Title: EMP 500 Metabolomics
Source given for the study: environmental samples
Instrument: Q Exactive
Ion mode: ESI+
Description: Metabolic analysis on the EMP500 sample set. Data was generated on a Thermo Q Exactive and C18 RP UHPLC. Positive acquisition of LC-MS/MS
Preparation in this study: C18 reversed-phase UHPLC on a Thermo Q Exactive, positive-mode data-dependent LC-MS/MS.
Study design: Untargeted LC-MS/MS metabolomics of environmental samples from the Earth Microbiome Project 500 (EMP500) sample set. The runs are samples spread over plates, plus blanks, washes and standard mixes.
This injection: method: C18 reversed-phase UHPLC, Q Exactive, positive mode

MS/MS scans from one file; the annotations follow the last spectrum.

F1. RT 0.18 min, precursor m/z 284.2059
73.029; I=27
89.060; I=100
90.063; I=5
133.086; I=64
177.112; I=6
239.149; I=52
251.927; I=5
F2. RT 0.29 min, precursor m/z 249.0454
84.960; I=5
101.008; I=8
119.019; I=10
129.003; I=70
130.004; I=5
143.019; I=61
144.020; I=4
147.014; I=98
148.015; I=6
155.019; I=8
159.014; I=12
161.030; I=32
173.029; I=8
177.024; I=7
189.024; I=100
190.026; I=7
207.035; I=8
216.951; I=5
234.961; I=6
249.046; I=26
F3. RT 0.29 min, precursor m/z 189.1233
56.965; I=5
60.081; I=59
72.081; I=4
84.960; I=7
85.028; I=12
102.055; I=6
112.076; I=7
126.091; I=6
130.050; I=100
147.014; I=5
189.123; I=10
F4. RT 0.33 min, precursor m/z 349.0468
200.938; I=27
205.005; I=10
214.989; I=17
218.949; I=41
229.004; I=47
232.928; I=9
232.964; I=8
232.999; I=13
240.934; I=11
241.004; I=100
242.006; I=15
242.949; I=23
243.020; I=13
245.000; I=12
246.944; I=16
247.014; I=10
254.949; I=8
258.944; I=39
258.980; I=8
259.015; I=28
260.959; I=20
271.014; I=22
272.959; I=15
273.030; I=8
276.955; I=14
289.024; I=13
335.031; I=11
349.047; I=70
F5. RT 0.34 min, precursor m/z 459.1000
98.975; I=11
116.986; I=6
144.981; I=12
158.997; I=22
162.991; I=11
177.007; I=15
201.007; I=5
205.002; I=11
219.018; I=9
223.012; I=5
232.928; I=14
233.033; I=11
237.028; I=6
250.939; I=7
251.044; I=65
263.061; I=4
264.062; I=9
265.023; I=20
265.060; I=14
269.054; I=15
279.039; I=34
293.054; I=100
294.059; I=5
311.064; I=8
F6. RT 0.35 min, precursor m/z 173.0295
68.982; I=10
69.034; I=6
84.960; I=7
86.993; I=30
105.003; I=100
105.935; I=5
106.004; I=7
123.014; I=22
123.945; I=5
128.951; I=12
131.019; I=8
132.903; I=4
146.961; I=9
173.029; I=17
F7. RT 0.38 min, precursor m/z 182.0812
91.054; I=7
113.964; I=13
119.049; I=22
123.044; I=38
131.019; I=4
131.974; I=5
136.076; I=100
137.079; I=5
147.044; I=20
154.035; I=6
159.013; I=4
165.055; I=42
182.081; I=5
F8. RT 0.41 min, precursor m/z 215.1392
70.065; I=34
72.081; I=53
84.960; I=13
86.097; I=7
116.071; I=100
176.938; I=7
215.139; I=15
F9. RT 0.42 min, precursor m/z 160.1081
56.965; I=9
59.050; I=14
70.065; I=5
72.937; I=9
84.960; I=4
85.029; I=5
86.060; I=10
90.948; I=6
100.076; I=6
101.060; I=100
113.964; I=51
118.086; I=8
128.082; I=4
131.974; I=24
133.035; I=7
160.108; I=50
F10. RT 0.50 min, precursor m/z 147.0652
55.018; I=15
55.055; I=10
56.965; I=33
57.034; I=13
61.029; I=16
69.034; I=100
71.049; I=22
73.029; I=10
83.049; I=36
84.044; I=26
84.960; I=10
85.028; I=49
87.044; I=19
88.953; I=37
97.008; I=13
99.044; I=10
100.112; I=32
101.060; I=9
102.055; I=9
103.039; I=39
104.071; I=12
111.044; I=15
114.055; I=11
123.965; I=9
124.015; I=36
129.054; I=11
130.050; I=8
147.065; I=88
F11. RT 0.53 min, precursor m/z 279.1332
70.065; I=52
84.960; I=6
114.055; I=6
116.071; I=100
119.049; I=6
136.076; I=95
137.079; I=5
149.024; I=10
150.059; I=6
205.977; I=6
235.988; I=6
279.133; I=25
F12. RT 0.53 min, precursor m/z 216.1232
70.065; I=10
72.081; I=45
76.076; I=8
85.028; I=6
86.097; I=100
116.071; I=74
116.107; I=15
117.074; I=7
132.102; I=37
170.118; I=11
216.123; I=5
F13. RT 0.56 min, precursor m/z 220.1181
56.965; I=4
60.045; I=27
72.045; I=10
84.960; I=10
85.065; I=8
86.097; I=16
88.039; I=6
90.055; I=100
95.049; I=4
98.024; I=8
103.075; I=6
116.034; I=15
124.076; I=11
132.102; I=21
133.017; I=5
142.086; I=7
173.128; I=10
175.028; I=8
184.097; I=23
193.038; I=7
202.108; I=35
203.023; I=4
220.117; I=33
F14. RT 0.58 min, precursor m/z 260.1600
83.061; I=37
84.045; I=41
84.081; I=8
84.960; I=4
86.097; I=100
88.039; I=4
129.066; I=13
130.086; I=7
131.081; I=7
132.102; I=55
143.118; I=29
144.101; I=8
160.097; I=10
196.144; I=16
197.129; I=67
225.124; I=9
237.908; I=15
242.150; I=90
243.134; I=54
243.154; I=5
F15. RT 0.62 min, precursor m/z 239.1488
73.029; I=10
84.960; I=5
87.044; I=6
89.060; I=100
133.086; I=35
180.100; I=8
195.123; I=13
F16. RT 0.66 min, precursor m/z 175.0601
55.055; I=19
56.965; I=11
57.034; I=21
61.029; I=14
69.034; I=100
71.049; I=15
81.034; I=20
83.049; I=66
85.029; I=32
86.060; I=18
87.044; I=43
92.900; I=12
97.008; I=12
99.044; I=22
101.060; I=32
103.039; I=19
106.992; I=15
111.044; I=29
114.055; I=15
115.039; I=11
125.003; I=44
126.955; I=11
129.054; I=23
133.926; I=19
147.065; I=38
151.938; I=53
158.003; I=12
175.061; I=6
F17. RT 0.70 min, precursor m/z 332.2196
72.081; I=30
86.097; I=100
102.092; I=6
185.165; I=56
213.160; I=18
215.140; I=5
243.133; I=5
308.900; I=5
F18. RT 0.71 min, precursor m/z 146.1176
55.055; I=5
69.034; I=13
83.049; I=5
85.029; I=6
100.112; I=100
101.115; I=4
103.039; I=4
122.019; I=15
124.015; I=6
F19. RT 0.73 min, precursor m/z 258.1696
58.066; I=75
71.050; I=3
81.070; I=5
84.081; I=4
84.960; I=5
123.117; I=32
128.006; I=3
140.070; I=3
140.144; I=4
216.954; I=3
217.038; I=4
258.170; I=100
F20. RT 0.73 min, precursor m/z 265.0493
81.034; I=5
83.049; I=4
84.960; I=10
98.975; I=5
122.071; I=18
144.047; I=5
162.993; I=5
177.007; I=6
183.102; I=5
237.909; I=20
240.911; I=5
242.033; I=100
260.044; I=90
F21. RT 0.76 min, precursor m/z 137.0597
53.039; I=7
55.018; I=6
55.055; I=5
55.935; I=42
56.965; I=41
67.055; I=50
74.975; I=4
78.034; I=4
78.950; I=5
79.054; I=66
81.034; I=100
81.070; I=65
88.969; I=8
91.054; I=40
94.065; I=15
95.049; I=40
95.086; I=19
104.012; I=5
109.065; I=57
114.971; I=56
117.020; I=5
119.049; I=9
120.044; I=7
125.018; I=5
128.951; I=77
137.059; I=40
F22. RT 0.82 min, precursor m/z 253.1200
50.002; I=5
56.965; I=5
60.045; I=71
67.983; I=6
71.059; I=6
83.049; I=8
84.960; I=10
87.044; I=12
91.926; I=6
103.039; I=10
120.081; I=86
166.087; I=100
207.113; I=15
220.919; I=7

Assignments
F1 (284.2059): C12H30NO6+; most likely C12H26O6 as [M+NH4]+. No structure assigned. Class: Organooxygen compounds.
Chance of each structure for C12H26O6 [M+NH4]+: 3,6,9,12,15-Pentaoxaheptadecan-1-ol, CCOCCOCCOCCOCCOCCO, p=0.54; not listed, p=0.46
Peak assignments: m/z 73.029 C3H5O2+; m/z 89.060 C4H9O2+ (loss of C8H21NO4); m/z 133.086 C6H13O3+ (loss of C6H17NO3); m/z 239.149 C10H23O6+ (loss of C2H7N)
F2 (249.0454): No annotation.
F3 (189.1233): Ion formula C8H17N2O3+; adduct and structure open.
Chance of each structure for C8H16N2O3 [M+H]+: DIBOA tetrahexose, C[N+](C)(C)C(CCC(N)=O)C(=O)[O-], p=0.23; (3-carboxy-2-formamidopropyl)-trimethylazanium, C[N+](C)(C)CC(CC(=O)[O-])NC=O, p=0.04; not listed, p=0.73
Peak assignments: m/z 60.081 C3H10N+ (loss of C5H7NO3); m/z 72.081 C4H10N+ (loss of C4H7NO3); m/z 85.028 C4H5O2+ (loss of C4H12N2O); m/z 102.055 C4H8NO2+ (loss of C4H9NO); m/z 112.076 C6H10NO+ (loss of C2H7NO2); m/z 126.091 C7H12NO+ (loss of CH5NO2); m/z 130.050 C5H8NO3+ (loss of C3H9N); m/z 189.123 precursor
F4 (349.0468): Not annotated.
F5 (459.1000): No annotation.
F6 (173.0295): Unknown.
F7 (182.0812): [M+H]+ of Tyrosine (C9H11NO3); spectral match. NC(Cc1ccc(O)cc1)C(=O)O. Belongs to Organic acids and derivatives > Carboxylic acids and derivatives.
Peak assignments: m/z 91.054 C7H7+ (loss of C2H5NO3); m/z 119.049 C8H7O+ (loss of CH5NO2); m/z 123.044 C7H7O2+ (loss of C2H5NO); m/z 136.076 C8H10NO+ (loss of CH2O2); m/z 147.044 C9H7O2+ (loss of H2O + NH3); m/z 165.055 C9H9O3+ (loss of NH3); m/z 182.081 precursor
F8 (215.1392): Level 3: C10H18N2O3 | [M+H]+ | Valylproline or isomer | CC(C)C(N)C(=O)N1CCCC1C(=O)O. Class: Organic acids and derivatives / Carboxylic acids and derivatives.
Peak assignments: m/z 70.065 C4H8N+ (loss of C6H11NO3); m/z 72.081 C4H10N+ (loss of C6H9NO3); m/z 86.097 C5H12N+ (loss of C5H7NO3); m/z 116.071 C5H10NO2+ (loss of C5H9NO); m/z 215.139 precursor
F9 (160.1081): C6H14N3O2+; most likely C6H13N3O2 as [M+H]+. No structure assigned. Class: Carboxylic acids and derivatives.
Chance of each structure for C6H13N3O2 [M+H]+: Guanidinobutyric acid methyl ester, COC(=O)CCCNC(=N)N, p=0.35; not listed, p=0.65
Peak assignments: m/z 59.050 C3H7O+ (loss of C3H7N3O); m/z 70.065 C4H8N+ (loss of C2H6N2O2); m/z 85.029 C4H5O2+ (loss of C2H9N3); m/z 86.060 C4H8NO+ (loss of C2H6N2O); m/z 100.076 C5H10NO+ (loss of CH4N2O); m/z 101.060 C5H9O2+ (loss of CH5N3); m/z 118.086 C5H12NO2+ (loss of CH2N2); m/z 128.082 C5H10N3O+ (loss of CH4O); m/z 160.108 precursor
F10 (147.0652): Ion formula C6H11O4+; adduct and structure open.
Peak assignments: m/z 55.018 C3H3O+ (loss of C3H8O3); m/z 55.055 C4H7+ (loss of C2H4O4); m/z 57.034 C3H5O+ (loss of C3H6O3); m/z 61.029 C2H5O2+ (loss of C4H6O2); m/z 69.034 C4H5O+ (loss of C2H6O3); m/z 71.049 C4H7O+ (loss of C2H4O3); m/z 73.029 C3H5O2+ (loss of C3H6O2); m/z 83.049 C5H7O+ (loss of CH2O2 + H2O); m/z 85.028 C4H5O2+ (loss of C2H6O2); m/z 87.044 C4H7O2+ (loss of C2H4O2); m/z 99.044 C5H7O2+ (loss of CH4O2); m/z 101.060 C5H9O2+ (loss of CH2O2); m/z 103.039 C4H7O3+ (loss of C2H4O); m/z 111.044 C6H7O2+ (loss of 2 H2O); m/z 129.054 C6H9O3+ (loss of H2O); m/z 147.065 precursor
F11 (279.1332): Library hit: tyrosyl-proline; C14H18N2O4; [M+H]+; NC(Cc1ccc(O)cc1)C(=O)N1CCCC1C(=O)O. (Organic acids and derivatives > Carboxylic acids and derivatives).
Peak assignments: m/z 70.065 C4H8N+ pyrrolinium (proline/pyrrolidine immonium); m/z 114.055 C5H8NO2+ (loss of C9H11NO2); m/z 116.071 C5H10NO2+ (loss of C9H9NO2); m/z 119.049 C8H7O+ (loss of C6H12N2O3); m/z 136.076 C8H10NO+ tyrosine immonium; m/z 149.024 C8H5O3+ (loss of C6H14N2O); m/z 279.133 precursor
F12 (216.1232): C10H18NO4+; most likely C10H17NO4 as [M+H]+. No structure assigned. Class: Carboxylic acids and derivatives.
Chance of each structure for C10H17NO4 [M+H]+: 4-methyl-2-(4-oxobutanoylamino)pentanoic acid, CC(C)CC(NC(=O)CCC=O)C(=O)O, p=0.26; CCC(C)C(NC(=O)CCC=O)C(=O)O (in silico), p=0.11; not listed, p=0.63
Peak assignments: m/z 70.065 C4H8N+ (loss of C6H10O4); m/z 72.081 C4H10N+ (loss of C6H8O4); m/z 76.076 C3H10NO+ (loss of C7H8O3); m/z 85.028 C4H5O2+ (loss of C6H13NO2); m/z 86.097 C5H12N+ (loss of C5H6O4); m/z 116.071 C5H10NO2+ (loss of C5H8O2); m/z 116.107 C6H14NO+ (loss of C4H4O3); m/z 132.102 C6H14NO2+ (loss of C4H4O2); m/z 170.118 C9H16NO2+ (loss of CH2O2); m/z 216.123 precursor
F13 (220.1181): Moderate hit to pantothenic acid, CC(C)(CO)C(O)C(=O)NCCC(=O)O; C9H17NO5 as [M+H]+. The formula is firmer than the structure. Class: Organic oxygen compounds > Organooxygen compounds.
Peak assignments: m/z 72.045 C3H6NO+ (loss of C6H12O4); m/z 85.065 C5H9O+ (loss of C4H9NO4); m/z 86.097 C5H12N+ (loss of C4H6O5); m/z 90.055 C3H8NO2+ (loss of C6H10O3); m/z 95.049 C6H7O+ (loss of C3H11NO4); m/z 98.024 C4H4NO2+ (loss of C5H14O3); m/z 103.075 C5H11O2+ (loss of C4H7NO3); m/z 116.034 C4H6NO3+ (loss of C5H12O2); m/z 124.076 C7H10NO+ (loss of C2H8O4); m/z 142.086 C7H12NO2+ (loss of C2H6O3); m/z 184.097 C9H14NO3+ (loss of 2 H2O); m/z 202.108 C9H16NO4+ (loss of H2O); m/z 220.117 precursor
F14 (260.1600): C11H22N3O4+; most likely C11H21N3O4 as [M+H]+. No structure assigned. Class: Carboxylic acids and derivatives.
Chance of each structure for C11H21N3O4 [M+H]+: Gln-Ile, CCC(C)C(NC(=O)C(N)CCC(N)=O)C(=O)O, p=0.10; Gln-Leu, CC(C)CC(NC(=O)C(N)CCC(N)=O)C(=O)O, p=0.06; not listed, p=0.84
Peak assignments: m/z 83.061 C4H7N2+ (loss of C7H15NO4); m/z 84.045 C4H6NO+ (loss of C7H16N2O3); m/z 84.081 C5H10N+ (loss of C6H12N2O4); m/z 86.097 C5H12N+ (loss of C6H10N2O4); m/z 88.039 C3H6NO2+ (loss of C8H16N2O2); m/z 129.066 C5H9N2O2+ (loss of C6H13NO2); m/z 130.086 C6H12NO2+ (loss of C5H10N2O2); m/z 131.081 C5H11N2O2+ (loss of C6H11NO2); m/z 132.102 C6H14NO2+ (loss of C5H8N2O2); m/z 143.118 C7H15N2O+ (loss of C4H7NO3); m/z 144.101 C7H14NO2+ (loss of C4H8N2O2); m/z 160.097 C7H14NO3+ (loss of C4H8N2O); m/z 196.144 C10H18N3O+ (loss of CH2O2 + H2O); m/z 197.129 C10H17N2O2+ (loss of CH5NO2); m/z 225.124 C11H17N2O3+ (loss of H2O + NH3); m/z 242.150 C11H20N3O3+ (loss of H2O); m/z 243.134 C11H19N2O4+ (loss of NH3)
F15 (239.1488): Ion formula C10H23O6+; adduct and structure open. Class: Organooxygen compounds. May be an in-source fragment.
Peak assignments: m/z 73.029 C3H5O2+ (loss of C7H18O4); m/z 87.044 C4H7O2+ (loss of C6H16O4); m/z 89.060 C4H9O2+ (loss of C6H14O4); m/z 133.086 C6H13O3+ (loss of C4H10O3); m/z 195.123 C8H19O5+ (loss of C2H4O)
F16 (175.0601): Ion formula C7H11O5+; adduct and structure open.
Chance of each structure: O=COC1COC2C(O)COC12 as [M+H]+, p=0.29; O=COC(CO)C1OCC(O)C1O as [M+H-H2O]+, p=0.06; [2-(3,4-dihydroxyoxolan-2-yl)-2-hydroxyethyl] formate, O=COCC(O)C1OCC(O)C1O as [M+H-H2O]+, p=0.03; not listed, p=0.62
Peak assignments: m/z 55.055 C4H7+ (loss of C3H4O5); m/z 57.034 C3H5O+ (loss of C4H6O4); m/z 61.029 C2H5O2+ (loss of C5H6O3); m/z 69.034 C4H5O+ (loss of C3H6O4); m/z 71.049 C4H7O+ (loss of C3H4O4); m/z 81.034 C5H5O+ (loss of C2H6O4); m/z 83.049 C5H7O+ (loss of C2H4O4); m/z 85.029 C4H5O2+ (loss of C3H6O3); m/z 87.044 C4H7O2+ (loss of C3H4O3); m/z 99.044 C5H7O2+ (loss of C2H4O3); m/z 101.060 C5H9O2+ (loss of C2H2O3); m/z 103.039 C4H7O3+ (loss of C3H4O2); m/z 111.044 C6H7O2+ (loss of CH2O2 + H2O); m/z 115.039 C5H7O3+ (loss of C2H4O2); m/z 129.054 C6H9O3+ (loss of CH2O2); m/z 147.065 C6H11O4+ (loss of CO); m/z 175.061 precursor
F17 (332.2196): C15H30N3O5+; most likely C15H29N3O5 as [M+H]+. No structure assigned.
Chance of each structure for C15H29N3O5 [M+H]+: Leu-Val-Thr, CC(C)CC(N)C(=O)NC(C(=O)NC(C(=O)O)C(C)O)C(C)C, p=0.09; Val-Leu-Thr, CC(C)CC(NC(=O)C(N)C(C)C)C(=O)NC(C(=O)O)C(C)O, p=0.05; Ile-Val-Thr, CCC(C)C(N)C(=O)NC(C(=O)NC(C(=O)O)C(C)O)C(C)C, p=0.04; not listed, p=0.82
Peak assignments: m/z 72.081 C4H10N+; m/z 86.097 C5H12N+; m/z 102.092 C5H12NO+; m/z 185.165 C10H21N2O+ (loss of C5H9NO4); m/z 213.160 C11H21N2O2+ (loss of C4H9NO3); m/z 215.140 C10H19N2O3+ (loss of C5H11NO2); m/z 243.133 C11H19N2O4+ (loss of C4H11NO)
F18 (146.1176): Ion formula C7H16NO2+; adduct and structure open. Class: Carboxylic acids and derivatives.
Peak assignments: m/z 55.055 C4H7+ (loss of C3H9NO2); m/z 69.034 C4H5O+ (loss of C3H11NO); m/z 83.049 C5H7O+ (loss of C2H9NO); m/z 100.112 C6H14N+ (loss of CH2O2)
F19 (258.1696): C13H24NO4+; most likely C13H23NO4 as [M+H]+. No structure assigned.
Chance of each structure for C13H23NO4 [M+H]+: 4-oxo-4-(2,2,6,6-tetramethylpiperidin-4-yl)oxybutanoic acid, CC1(C)CC(OC(=O)CCC(=O)O)CC(C)(C)N1, p=0.39; COC(=O)CC(=O)OC1CC(C)(C)NC(C)(C)C1, p=0.07; not listed, p=0.54
Peak assignments: m/z 58.066 C3H8N+; m/z 71.050 C4H7O+ (loss of C9H17NO3); m/z 81.070 C6H9+ (loss of C7H15NO4); m/z 84.081 C5H10N+ (loss of C8H14O4); m/z 123.117 C9H15+ (loss of C4H9NO4); m/z 140.070 C7H10NO2+ (loss of C6H14O2); m/z 140.144 C9H18N+ (loss of C4H6O4); m/z 258.170 precursor
F20 (265.0493): Unknown.
F21 (137.0597): Ion formula C8H9O2+; adduct and structure open.
Peak assignments: m/z 53.039 C4H5+ (loss of C4H4O2); m/z 55.018 C3H3O+ (loss of C5H6O); m/z 55.055 C4H7+ (loss of C4H2O2); m/z 67.055 C5H7+ (loss of C3H2O2); m/z 79.054 C6H7+ (loss of C2H2O2); m/z 81.034 C5H5O+ (loss of C3H4O); m/z 81.070 C6H9+ (loss of C2O2); m/z 91.054 C7H7+ (loss of CH2O2); m/z 95.049 C6H7O+ (loss of C2H2O); m/z 109.065 C7H9O+ (loss of CO); m/z 119.049 C8H7O+ (loss of H2O); m/z 137.059 precursor
F22 (253.1200): [M+H]+ of C12H16N2O4: Ser-phe, NC(CO)C(=O)NC(Cc1ccccc1)C(=O)O, or an isomer much like it. Class: Carboxylic acids and derivatives.
Chance of each structure for C12H16N2O4 [M+H]+: Ser-phe, NC(CO)C(=O)NC(Cc1ccccc1)C(=O)O, p=0.98; not listed, p=0.02
Peak assignments: m/z 60.045 C2H6NO+ (loss of C10H11NO3); m/z 83.049 C5H7O+ (loss of C7H10N2O3); m/z 87.044 C4H7O2+ (loss of C8H10N2O2); m/z 103.039 C4H7O3+ (loss of C8H10N2O); m/z 120.081 C8H10N+ (loss of C4H7NO4); m/z 166.087 C9H12NO2+ (loss of C3H5NO2); m/z 207.113 C11H15N2O2+ (loss of CH2O2)
